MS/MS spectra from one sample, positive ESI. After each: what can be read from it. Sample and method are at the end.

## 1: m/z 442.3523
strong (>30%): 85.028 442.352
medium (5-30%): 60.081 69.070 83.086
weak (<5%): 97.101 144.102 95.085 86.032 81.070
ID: Lipid: CAR 18:1;O (C25H47NO5, [M+H]+). Elutes at 4.6 min.
Peaks:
  60.081 = C3H10N+
  69.070 = C5H9+
  81.070 = C6H9+
  83.086 = C6H11+
  85.028 = C4H5O2+
  95.085 = C7H11+
  97.101 = C7H13+
  144.102 = C7H14NO2+
  442.352 = C25H48NO5+ (precursor)

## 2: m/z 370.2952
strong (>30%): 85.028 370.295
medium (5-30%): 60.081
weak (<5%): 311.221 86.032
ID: acylcarnitine; CAR 14:1; C21H39NO4; [M+H]+. Elutes at 4.9 min.
Peaks:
  60.081 = C3H10N+
  85.028 = C4H5O2+
  311.221 = C18H31O4+ (C3H9N lost)
  370.295 = C21H40NO4+ (precursor)

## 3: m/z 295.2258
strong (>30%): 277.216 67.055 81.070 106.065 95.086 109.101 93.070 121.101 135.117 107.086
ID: Ion formula C18H31O3+; adduct and structure open. Elutes at 5.0 min.
Peaks:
  67.055 = C5H7+
  81.070 = C6H9+
  93.070 = C7H9+
  95.086 = C7H11+
  107.086 = C8H11+
  109.101 = C8H13+
  121.101 = C9H13+
  135.117 = C10H15+
  277.216 = C18H29O2+ (H2O lost)

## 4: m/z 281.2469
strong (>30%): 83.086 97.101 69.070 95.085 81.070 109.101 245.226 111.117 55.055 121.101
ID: Ion formula C18H33O2+; adduct and structure open. Class: Fatty Acyls. Elutes at 4.5 min.
Peaks:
  55.055 = C4H7+
  69.070 = C5H9+
  81.070 = C6H9+
  83.086 = C6H11+
  95.085 = C7H11+
  97.101 = C7H13+
  109.101 = C8H13+
  111.117 = C8H15+
  121.101 = C9H13+
  245.226 = C18H29+ (2 H2O lost)

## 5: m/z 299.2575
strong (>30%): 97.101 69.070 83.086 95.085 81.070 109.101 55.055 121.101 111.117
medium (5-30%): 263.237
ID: Ion formula C18H35O3+; adduct and structure open. Elutes at 4.5 min.
Peaks:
  55.055 = C4H7+
  69.070 = C5H9+
  81.070 = C6H9+
  83.086 = C6H11+
  95.085 = C7H11+
  97.101 = C7H13+
  109.101 = C8H13+
  111.117 = C8H15+
  121.101 = C9H13+
  263.237 = C18H31O+ (2 H2O lost)

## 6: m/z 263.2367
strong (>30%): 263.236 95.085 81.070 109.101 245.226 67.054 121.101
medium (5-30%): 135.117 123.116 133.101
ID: Ion formula C18H31O+; adduct and structure open. Class: Fatty Acyls. Elutes at 4.6 min.
Peaks:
  67.054 = C5H7+
  81.070 = C6H9+
  95.085 = C7H11+
  109.101 = C8H13+
  121.101 = C9H13+
  123.116 = C9H15+
  133.101 = C10H13+
  135.117 = C10H15+
  245.226 = C18H29+ (H2O lost)
  263.236 = C18H31O+ (precursor)

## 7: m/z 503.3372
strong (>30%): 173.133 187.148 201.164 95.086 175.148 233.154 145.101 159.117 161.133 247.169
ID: Neutral formula C30H46O6 ([M+H]+); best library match ilexgeninA, SMILES CC1CCC2(C(=O)O)CCC3(C)C(=CCC4C5(C)CCC(O)C(C)(C(=O)O)C5CCC43C)C2C1(C)O. Compound class: Lipids and lipid-like molecules / Prenol lipids. Elutes at 4.3 min.
Peaks:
  95.086 = C7H11+
  145.101 = C11H13+
  159.117 = C12H15+
  161.133 = C12H17+
  173.133 = C13H17+
  175.148 = C13H19+
  187.148 = C14H19+
  201.164 = C15H21+
  247.169 = C16H23O2+

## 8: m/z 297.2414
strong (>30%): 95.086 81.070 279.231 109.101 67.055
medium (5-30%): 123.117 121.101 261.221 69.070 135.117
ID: Ion formula C18H33O3+; adduct and structure open. Elutes at 4.7 min.
Peaks:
  67.055 = C5H7+
  69.070 = C5H9+
  81.070 = C6H9+
  95.086 = C7H11+
  109.101 = C8H13+
  121.101 = C9H13+
  123.117 = C9H15+
  135.117 = C10H15+
  261.221 = C18H29O+ (2 H2O lost)
  279.231 = C18H31O2+ (H2O lost)

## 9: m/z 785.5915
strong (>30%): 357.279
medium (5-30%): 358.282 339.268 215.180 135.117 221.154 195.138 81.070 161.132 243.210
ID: Ion formula C48H81O8+; adduct and structure open. Elutes at 5.0 min.
Candidates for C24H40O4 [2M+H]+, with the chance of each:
  Deoxycholic acid, CC(CCC(=O)O)C1CCC2C3CCC4CC(O)CCC4(C)C3CC(O)C12C 0.30
  ChenoDeoxyCholic acid, CC(CCC(=O)O)C1CCC2C3C(O)CC4CC(O)CCC4(C)C3CCC12C 0.13
  Hyodeoxycholic acid, CC(CCC(=O)O)C1CCC2C3CC(O)C4CC(O)CCC4(C)C3CCC12C 0.05
  CC(CCC(=O)O)C1CCC2C3CCC4CC(O)CCC4(C)C3C(O)CC12C 0.04
  1beta,3alpha-Dihydroxy-5beta-cholan-24-oic Acid, CC(CCC(=O)O)C1CCC2C3CCC4CC(O)CC(O)C4(C)C3CCC12C 0.03
  other 0.45
Peaks:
  81.070 = C6H9+
  135.117 = C10H15+
  161.132 = C12H17+
  195.138 = C12H19O2+
  215.180 = C16H23+
  221.154 = C14H21O2+
  243.210 = C18H27+
  339.268 = C24H35O+
  357.279 = C24H37O2+

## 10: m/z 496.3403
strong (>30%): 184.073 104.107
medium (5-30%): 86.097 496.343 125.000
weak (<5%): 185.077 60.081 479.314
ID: Fragments are those of a lysophosphatidylcholine. Mass fits LPC 16:0, C24H50NO7P, as [M+H]+. Elutes at 5.1 min.
Peaks:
  60.081 = C3H10N+
  86.097 = C5H12N+
  104.107 = C5H14NO+
  125.000 = C2H6O4P+
  184.073 = C5H15NO4P+
  496.343 = C24H51NO7P+ (precursor)

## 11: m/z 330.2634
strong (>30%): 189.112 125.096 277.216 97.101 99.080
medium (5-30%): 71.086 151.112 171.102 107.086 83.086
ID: Ion C18H36NO4+, likely [M+NH4]+ of C18H32O4; structure open. Class: Fatty Acyls. Elutes at 4.7 min.
Peaks:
  71.086 = C5H11+
  83.086 = C6H11+
  97.101 = C7H13+
  99.080 = C6H11O+
  107.086 = C8H11+
  125.096 = C8H13O+
  151.112 = C10H15O+
  171.102 = C9H15O3+
  189.112 = C9H17O4+
  277.216 = C18H29O2+ (2 H2O + NH3 lost)

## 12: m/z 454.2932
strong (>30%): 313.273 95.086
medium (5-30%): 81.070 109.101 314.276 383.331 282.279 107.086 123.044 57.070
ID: Fragments are those of a lysophosphatidylethanolamine. Mass fits LPE 16:0, C21H44NO7P, as [M+H]+. Elutes at 5.1 min.
Peaks:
  57.070 = C4H9+
  81.070 = C6H9+
  95.086 = C7H11+
  107.086 = C8H11+
  109.101 = C8H13+
  123.044 = C7H7O2+
  282.279 = C18H36NO+
  313.273 = C19H37O3+

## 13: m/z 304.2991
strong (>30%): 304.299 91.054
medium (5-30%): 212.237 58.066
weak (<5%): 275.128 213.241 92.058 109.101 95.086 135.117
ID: Benzododecinium, CCCCCCCCCCCC[N+](C)(C)Cc1ccccc1 or a close isomer (C21H38N, [M]+). Class: Benzene and substituted derivatives. Elutes at 5.2 min.
Candidates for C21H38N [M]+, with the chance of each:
  Benzododecinium, CCCCCCCCCCCC[N+](C)(C)Cc1ccccc1 0.91
  other 0.09
Peaks:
  58.066 = C3H8N+
  91.054 = C7H7+
  95.086 = C7H11+
  109.101 = C8H13+
  135.117 = C10H15+
  212.237 = C14H30N+ (C7H8 lost)
  304.299 = C21H38N+ (precursor)

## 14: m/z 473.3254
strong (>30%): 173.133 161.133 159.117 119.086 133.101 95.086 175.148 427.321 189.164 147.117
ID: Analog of Platanic acid (CC(=O)C1CCC2(C(=O)O)CCC3(C)C(CCC4C5(C)CCC(O)C(C)(C)C5CCC43C)C12); mass difference +13.9793, +O -H2. Ion C29H45O5+, neutral C29H44O5. Most simply CH2 oxidized to a carbonyl, position undetermined. Treat the relationship as a lead only. Elutes at 4.4 min.
Peaks:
  95.086 = C7H11+
  119.086 = C9H11+
  133.101 = C10H13+
  147.117 = C11H15+
  159.117 = C12H15+
  161.133 = C12H17+
  173.133 = C13H17+
  175.148 = C13H19+
  189.164 = C14H21+
  427.321 = C28H43O3+ (CH2O2 lost)

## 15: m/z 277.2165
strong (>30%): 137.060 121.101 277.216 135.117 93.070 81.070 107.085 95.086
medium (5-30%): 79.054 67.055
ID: Ion formula C18H29O2+; adduct and structure open. Elutes at 4.4 min.
Peaks:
  67.055 = C5H7+
  79.054 = C6H7+
  81.070 = C6H9+
  93.070 = C7H9+
  95.086 = C7H11+
  107.085 = C8H11+
  121.101 = C9H13+
  135.117 = C10H15+
  137.060 = C8H9O2+
  277.216 = C18H29O2+ (precursor)

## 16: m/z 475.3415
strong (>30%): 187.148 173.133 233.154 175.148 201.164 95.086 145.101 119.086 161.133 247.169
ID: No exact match. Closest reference: ilexgeninA, CC1CCC2(C(=O)O)CCC3(C)C(=CCC4C5(C)CCC(O)C(C)(C(=O)O)C5CCC43C)C2C1(C)O ([M+H]+ 503.3367), shifted by -27.9949 (-CO). That gives C29H46O5 ([M+H]+). The link is tentative. Elutes at 4.3 min.
Peaks:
  95.086 = C7H11+
  119.086 = C9H11+
  145.101 = C11H13+
  161.133 = C12H17+
  173.133 = C13H17+
  175.148 = C13H19+
  187.148 = C14H19+
  201.164 = C15H21+
  247.169 = C16H23O2+

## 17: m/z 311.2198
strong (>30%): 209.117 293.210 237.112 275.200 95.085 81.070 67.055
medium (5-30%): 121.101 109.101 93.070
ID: Ion formula C18H31O4+; adduct and structure open. Elutes at 4.6 min.
Peaks:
  67.055 = C5H7+
  81.070 = C6H9+
  93.070 = C7H9+
  95.085 = C7H11+
  109.101 = C8H13+
  121.101 = C9H13+
  209.117 = C12H17O3+
  275.200 = C18H27O2+ (2 H2O lost)
  293.210 = C18H29O3+ (H2O lost)

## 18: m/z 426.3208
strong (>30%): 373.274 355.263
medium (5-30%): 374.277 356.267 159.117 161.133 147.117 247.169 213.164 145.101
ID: [M+NH4]+ of cholic acid (C24H40O5); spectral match. CC(CCC(=O)O)C1CCC2C3C(O)CC4CC(O)CCC4(C)C3CC(O)C12C. Class: Steroids and steroid derivatives. Elutes at 4.3 min.
Peaks:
  145.101 = C11H13+
  147.117 = C11H15+
  159.117 = C12H15+
  161.133 = C12H17+
  213.164 = C16H21+
  355.263 = C24H35O2+ (H9NO3 lost)
  373.274 = C24H37O3+ (2 H2O + NH3 lost)

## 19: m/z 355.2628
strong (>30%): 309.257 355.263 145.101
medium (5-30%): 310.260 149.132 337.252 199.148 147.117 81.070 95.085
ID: Ion formula C24H35O2+; adduct and structure open. Class: Steroids and steroid derivatives. Possibly formed in the source. Elutes at 4.8 min.
Peaks:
  81.070 = C6H9+
  95.085 = C7H11+
  145.101 = C11H13+
  147.117 = C11H15+
  149.132 = C11H17+
  199.148 = C15H19+
  309.257 = C23H33+ (CH2O2 lost)
  337.252 = C24H33O+ (H2O lost)
  355.263 = C24H35O2+ (precursor)

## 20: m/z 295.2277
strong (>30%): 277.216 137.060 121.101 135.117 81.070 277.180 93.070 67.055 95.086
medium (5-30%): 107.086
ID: Ion formula probably C18H31O3+. Elutes at 4.4 min.
Peaks:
  67.055 = C5H7+
  81.070 = C6H9+
  93.070 = C7H9+
  95.086 = C7H11+
  107.086 = C8H11+
  121.101 = C9H13+
  135.117 = C10H15+
  137.060 = C8H9O2+
  277.216 = C18H29O2+ (H2O lost)

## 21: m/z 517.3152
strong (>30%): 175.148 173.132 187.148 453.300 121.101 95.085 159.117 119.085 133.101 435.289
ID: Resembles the [M+H]+ spectrum of ilexgeninA (CC1CCC2(C(=O)O)CCC3(C)C(=CCC4C5(C)CCC(O)C(C)(C(=O)O)C5CCC43C)C2C1(C)O, m/z 503.3367); the precursor differs by +O -H2. So [M+H]+ of C30H44O7. Reads as CH2 oxidized to a carbonyl. The formula is firmer than the structure. Elutes at 4.4 min.
Peaks:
  95.085 = C7H11+
  119.085 = C9H11+
  121.101 = C9H13+
  133.101 = C10H13+
  159.117 = C12H15+
  173.132 = C13H17+
  175.148 = C13H19+
  187.148 = C14H19+
  435.289 = C29H39O3+ (CH6O4 lost)
  453.300 = C29H41O4+ (CH2O2 + H2O lost)

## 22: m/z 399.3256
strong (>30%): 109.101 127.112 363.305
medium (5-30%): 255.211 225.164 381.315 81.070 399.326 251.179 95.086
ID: Ion formula C27H43O2+; adduct and structure open. Class: Steroids and steroid derivatives. Elutes at 4.4 min.
Peaks:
  81.070 = C6H9+
  95.086 = C7H11+
  109.101 = C8H13+
  127.112 = C8H15O+
  225.164 = C17H21+
  255.211 = C19H27+
  363.305 = C27H39+ (2 H2O lost)
  381.315 = C27H41O+ (H2O lost)
  399.326 = C27H43O2+ (precursor)

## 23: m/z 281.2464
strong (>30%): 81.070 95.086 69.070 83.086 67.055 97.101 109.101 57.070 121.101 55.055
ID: Ion formula C18H33O2+; adduct and structure open. Class: Fatty Acyls. Elutes at 5.1 min.
Peaks:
  55.055 = C4H7+
  57.070 = C4H9+
  67.055 = C5H7+
  69.070 = C5H9+
  81.070 = C6H9+
  83.086 = C6H11+
  95.086 = C7H11+
  97.101 = C7H13+
  109.101 = C8H13+
  121.101 = C9H13+

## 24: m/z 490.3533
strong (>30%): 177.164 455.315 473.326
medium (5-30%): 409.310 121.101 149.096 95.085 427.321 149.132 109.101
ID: Ion C29H48NO5+, likely [M+NH4]+ of C29H44O5; structure open. Elutes at 4.6 min.
Peaks:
  95.085 = C7H11+
  109.101 = C8H13+
  121.101 = C9H13+
  149.096 = C10H13O+
  149.132 = C11H17+
  177.164 = C13H21+
  409.310 = C28H41O2+ (CH7NO3 lost)
  427.321 = C28H43O3+ (CH5NO2 lost)
  455.315 = C29H43O4+ (H2O + NH3 lost)
  473.326 = C29H45O5+ (NH3 lost)

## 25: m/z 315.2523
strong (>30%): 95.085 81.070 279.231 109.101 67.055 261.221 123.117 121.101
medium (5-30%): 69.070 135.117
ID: Ion C18H35O4+, likely [M+H]+ of C18H34O4; structure open. Elutes at 4.7 min.
Candidates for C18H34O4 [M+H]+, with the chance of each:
  18-hydroxy-(9,10)-epoxy-octadecanoate, O=C(O)CCCCCCCC1OC1CCCCCCCCO 0.10
  other 0.90
Peaks:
  67.055 = C5H7+
  69.070 = C5H9+
  81.070 = C6H9+
  95.085 = C7H11+
  109.101 = C8H13+
  121.101 = C9H13+
  123.117 = C9H15+
  135.117 = C10H15+
  261.221 = C18H29O+ (3 H2O lost)
  279.231 = C18H31O2+ (2 H2O lost)

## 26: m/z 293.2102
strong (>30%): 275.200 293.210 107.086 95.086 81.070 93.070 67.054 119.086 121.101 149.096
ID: Ion formula C18H29O3+; adduct and structure open. Class: Fatty Acyls. Elutes at 4.6 min.
Peaks:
  67.054 = C5H7+
  81.070 = C6H9+
  93.070 = C7H9+
  95.086 = C7H11+
  107.086 = C8H11+
  119.086 = C9H11+
  121.101 = C9H13+
  149.096 = C10H13O+
  275.200 = C18H27O2+ (H2O lost)
  293.210 = C18H29O3+ (precursor)

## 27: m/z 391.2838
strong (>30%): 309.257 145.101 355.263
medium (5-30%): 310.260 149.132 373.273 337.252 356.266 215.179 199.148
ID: Putatively 12-Ketolithocholic acid (C24H38O4, [M+H]+): CC(CCC(=O)O)C1CCC2C3CCC4CC(O)CCC4(C)C3CC(=O)C12C. Belongs to Steroids and steroid derivatives. Elutes at 4.7 min.
Peaks:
  145.101 = C11H13+
  149.132 = C11H17+
  199.148 = C15H19+
  215.179 = C16H23+
  309.257 = C23H33+ (CH6O4 lost)
  337.252 = C24H33O+ (3 H2O lost)
  355.263 = C24H35O2+ (2 H2O lost)
  373.273 = C24H37O3+ (H2O lost)

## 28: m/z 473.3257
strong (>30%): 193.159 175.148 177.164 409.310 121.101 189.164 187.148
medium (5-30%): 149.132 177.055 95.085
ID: Level 3: related to the [M+H]+ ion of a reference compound, C=C(C)C1CCC2(C(=O)O)CCC3(C)C(CCC4C5(C)CCC(=O)C(C)(C)C5C(O)CC43C)C12, with +O -CH2 (+1.9793 Da). Formula C29H44O5, [M+H]+. The link is tentative. Elutes at 5.2 min.
Peaks:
  95.085 = C7H11+
  121.101 = C9H13+
  149.132 = C11H17+
  175.148 = C13H19+
  177.164 = C13H21+
  187.148 = C14H19+
  189.164 = C14H21+
  193.159 = C13H21O+
  409.310 = C28H41O2+ (CH2O2 + H2O lost)

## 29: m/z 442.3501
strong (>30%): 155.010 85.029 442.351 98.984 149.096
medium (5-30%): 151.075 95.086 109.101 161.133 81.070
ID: Lipid: CAR 18:1;O (C25H47NO5, [M+H]+). Elutes at 5.1 min.
Peaks:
  81.070 = C6H9+
  85.029 = C4H5O2+
  95.086 = C7H11+
  109.101 = C8H13+
  149.096 = C10H13O+
  151.075 = C9H11O2+
  161.133 = C12H17+
  442.351 = C25H48NO5+ (precursor)

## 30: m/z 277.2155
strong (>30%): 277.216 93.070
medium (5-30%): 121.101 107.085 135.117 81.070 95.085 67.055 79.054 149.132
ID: Ion formula C18H29O2+; adduct and structure open. Elutes at 4.9 min.
Peaks:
  67.055 = C5H7+
  79.054 = C6H7+
  81.070 = C6H9+
  93.070 = C7H9+
  95.085 = C7H11+
  107.085 = C8H11+
  121.101 = C9H13+
  135.117 = C10H15+
  149.132 = C11H17+
  277.216 = C18H29O2+ (precursor)

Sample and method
Source: Mus musculus
Instrument: Q Exactive
Preparation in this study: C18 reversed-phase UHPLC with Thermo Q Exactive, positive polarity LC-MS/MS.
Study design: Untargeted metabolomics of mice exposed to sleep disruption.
Strain: C57BL/6N
Treatment: sleep disruption (group not specified)
Method: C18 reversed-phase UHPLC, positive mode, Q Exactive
Dataset: ONR MouseStudy
MassIVE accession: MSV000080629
